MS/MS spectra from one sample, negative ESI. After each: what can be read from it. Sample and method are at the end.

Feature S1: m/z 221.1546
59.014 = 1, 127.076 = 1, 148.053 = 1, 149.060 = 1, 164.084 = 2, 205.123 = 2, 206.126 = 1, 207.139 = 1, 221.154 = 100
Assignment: Composition C14H21O2-; not identified further. Class: Benzene and substituted derivatives. (p = 0.90). CE 27.5.
Peak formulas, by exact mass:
  59.014 C2H3O2-
  127.076 C7H11O2-
  164.084 C10H12O2-•
  205.123 C13H17O2-
  207.139 C13H19O2-
  221.154 C14H21O2- (precursor)

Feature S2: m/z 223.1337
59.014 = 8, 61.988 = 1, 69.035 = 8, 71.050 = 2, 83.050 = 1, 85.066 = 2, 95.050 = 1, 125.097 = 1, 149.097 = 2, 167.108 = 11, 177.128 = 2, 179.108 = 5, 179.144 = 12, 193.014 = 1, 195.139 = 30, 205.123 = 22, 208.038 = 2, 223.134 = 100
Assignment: Composition C13H19O3-; not identified further. Class: Fatty Acyls. (p = 1.00). CE 27.5.
Peak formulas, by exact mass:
  59.014 C2H3O2-
  69.035 C4H5O-
  71.050 C4H7O-
  83.050 C5H7O-
  85.066 C5H9O-
  95.050 C6H7O-
  125.097 C8H13O-
  149.097 C10H13O-
  167.108 C10H15O2-
  177.128 C12H17O-
  179.108 C11H15O2-
  179.144 C12H19O-
  195.139 C12H19O2-
  205.123 C13H17O2-
  223.134 C13H19O3- (precursor)

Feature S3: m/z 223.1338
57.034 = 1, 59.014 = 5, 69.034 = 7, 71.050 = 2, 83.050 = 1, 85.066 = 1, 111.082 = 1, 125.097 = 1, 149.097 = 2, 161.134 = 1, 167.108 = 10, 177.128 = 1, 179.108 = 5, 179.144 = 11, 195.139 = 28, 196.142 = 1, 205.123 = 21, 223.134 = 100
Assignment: Composition C13H19O3-; not identified further. Class: Fatty Acyls. (p = 1.00). CE 27.5.
Peak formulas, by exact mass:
  57.034 C3H5O-
  59.014 C2H3O2-
  69.034 C4H5O-
  71.050 C4H7O-
  85.066 C5H9O-
  111.082 C7H11O-
  149.097 C10H13O-
  167.108 C10H15O2-
  177.128 C12H17O-
  179.108 C11H15O2-
  179.144 C12H19O-
  195.139 C12H19O2-
  205.123 C13H17O2-
  223.134 C13H19O3- (precursor)

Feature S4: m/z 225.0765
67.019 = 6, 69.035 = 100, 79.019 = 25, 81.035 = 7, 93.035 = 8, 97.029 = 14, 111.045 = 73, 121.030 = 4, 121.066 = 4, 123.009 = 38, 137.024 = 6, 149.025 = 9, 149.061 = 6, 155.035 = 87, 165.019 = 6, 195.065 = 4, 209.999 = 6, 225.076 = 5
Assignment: Ion C11H13O5-, likely [M-H]- of C11H14O5; structure open. (p = 0.99). CE 27.5.
Peak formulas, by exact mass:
  67.019 C4H3O-
  69.035 C4H5O-
  79.019 C5H3O-
  81.035 C5H5O-
  93.035 C6H5O-
  97.029 C5H5O2-
  111.045 C6H7O2-
  121.030 C7H5O2-
  121.066 C8H9O-
  137.024 C7H5O3-
  149.025 C8H5O3-
  149.061 C9H9O2-
  155.035 C7H7O4-
  165.019 C8H5O4-
  225.076 C11H13O5- (precursor)
Possible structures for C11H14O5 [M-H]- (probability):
  C=CC1C(O)OC=C2C(=O)OC(OC)CC21 (in silico): 0.13
  Isochlamydosporol, COc1cc(=O)oc2c1C(O)OC(C)C2C: 0.05
  COC(=O)C1=COC(C)C(C=O)C1CC=O: 0.05
  not listed: 0.77

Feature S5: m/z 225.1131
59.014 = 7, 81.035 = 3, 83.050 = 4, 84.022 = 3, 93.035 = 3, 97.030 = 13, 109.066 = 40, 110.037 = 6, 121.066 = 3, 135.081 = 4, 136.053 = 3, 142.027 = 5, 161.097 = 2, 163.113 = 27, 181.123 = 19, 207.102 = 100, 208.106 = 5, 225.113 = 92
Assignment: Ion C12H17O4-, likely [M-H]- of C12H18O4; structure open. (p = 0.98). CE 27.5.
Peak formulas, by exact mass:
  59.014 C2H3O2-
  83.050 C5H7O-
  97.030 C5H5O2-
  109.066 C7H9O-
  135.081 C9H11O-
  163.113 C11H15O-
  181.123 C11H17O2-
  207.102 C12H15O3-
  225.113 C12H17O4- (precursor)
Possible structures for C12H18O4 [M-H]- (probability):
  7-(2-hydroxy-5-oxocyclopenten-1-yl)heptanoic acid, O=C(O)CCCCCCC1=C(O)CCC1=O: 0.16
  6-(2-formyl-5-oxocyclopentyl)hexanoic acid, O=CC1CCC(=O)C1CCCCCC(=O)O: 0.07
  7-(4-hydroxy-5-oxocyclopenten-1-yl)heptanoic acid, O=C(O)CCCCCCC1=CCC(O)C1=O: 0.03
  not listed: 0.74

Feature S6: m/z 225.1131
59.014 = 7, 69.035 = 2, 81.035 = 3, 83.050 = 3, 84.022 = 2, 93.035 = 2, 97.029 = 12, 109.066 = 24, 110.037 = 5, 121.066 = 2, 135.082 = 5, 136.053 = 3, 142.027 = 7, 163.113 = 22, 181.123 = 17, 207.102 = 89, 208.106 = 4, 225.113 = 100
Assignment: Ion C12H17O4-, likely [M-H]- of C12H18O4; structure open. (p = 0.98). CE 27.5.
Peak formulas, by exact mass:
  59.014 C2H3O2-
  97.029 C5H5O2-
  109.066 C7H9O-
  135.082 C9H11O-
  163.113 C11H15O-
  181.123 C11H17O2-
  207.102 C12H15O3-
  225.113 C12H17O4- (precursor)
Possible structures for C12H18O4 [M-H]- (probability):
  7-(2-hydroxy-5-oxocyclopenten-1-yl)heptanoic acid, O=C(O)CCCCCCC1=C(O)CCC1=O: 0.17
  6-(2-formyl-5-oxocyclopentyl)hexanoic acid, O=CC1CCC(=O)C1CCCCCC(=O)O: 0.07
  7-(4-hydroxy-5-oxocyclopenten-1-yl)heptanoic acid, O=C(O)CCCCCCC1=CCC(O)C1=O: 0.03
  not listed: 0.73

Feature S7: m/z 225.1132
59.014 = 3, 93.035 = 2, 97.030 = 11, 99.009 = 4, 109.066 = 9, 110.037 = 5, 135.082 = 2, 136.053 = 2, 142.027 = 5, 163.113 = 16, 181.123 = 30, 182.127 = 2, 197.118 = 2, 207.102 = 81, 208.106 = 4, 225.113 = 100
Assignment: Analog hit: 5-(4-methyl-5-oxo-2H-furan-3-yl)pentanoic acid | CC1=C(CCCCC(=O)O)COC1=O | [M-H]- | delta +28.0313 | +C2H4. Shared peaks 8, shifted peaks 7. Likely C12H18O4, observed as [M-H]-. Treat the relationship as a lead only. CE 27.5.
Peak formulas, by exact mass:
  59.014 C2H3O2-
  97.030 C5H5O2-
  109.066 C7H9O-
  135.082 C9H11O-
  163.113 C11H15O-
  181.123 C11H17O2-
  207.102 C12H15O3-
  225.113 C12H17O4- (precursor)

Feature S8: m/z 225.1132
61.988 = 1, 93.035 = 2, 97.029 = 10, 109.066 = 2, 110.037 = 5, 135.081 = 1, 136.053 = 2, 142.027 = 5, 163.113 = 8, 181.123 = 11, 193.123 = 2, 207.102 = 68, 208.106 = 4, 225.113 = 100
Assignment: Level 3: related to the [M-H]- ion of 5-(4-methyl-5-oxo-2H-furan-3-yl)pentanoic acid, CC1=C(CCCCC(=O)O)COC1=O, with +C2H4 (+28.0313 Da). 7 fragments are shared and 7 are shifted. So [M-H]- of C12H18O4. Treat the relationship as a lead only. CE 27.5.
Peak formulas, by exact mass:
  97.029 C5H5O2-
  109.066 C7H9O-
  135.081 C9H11O-
  163.113 C11H15O-
  181.123 C11H17O2-
  207.102 C12H15O3-
  225.113 C12H17O4- (precursor)

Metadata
Source given for the study: Nyssa sinensis
Acquired on: Q Exactive
Study: Reference metabolome of Nyssa sinensis, several tissues, redundant spectra removed
